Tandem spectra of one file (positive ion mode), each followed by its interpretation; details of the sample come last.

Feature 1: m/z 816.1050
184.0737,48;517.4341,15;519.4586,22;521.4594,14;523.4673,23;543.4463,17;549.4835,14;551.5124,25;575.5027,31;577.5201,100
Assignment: No annotation. Eluted at 10.0 min.

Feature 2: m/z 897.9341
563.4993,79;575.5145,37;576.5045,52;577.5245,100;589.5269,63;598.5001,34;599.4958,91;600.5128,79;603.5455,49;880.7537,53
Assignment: Unassigned. Eluted at 10.5 min.

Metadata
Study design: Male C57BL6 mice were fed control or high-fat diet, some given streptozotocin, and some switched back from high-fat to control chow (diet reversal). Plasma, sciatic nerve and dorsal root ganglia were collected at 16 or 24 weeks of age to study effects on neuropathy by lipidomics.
Run type: pooled QC
Data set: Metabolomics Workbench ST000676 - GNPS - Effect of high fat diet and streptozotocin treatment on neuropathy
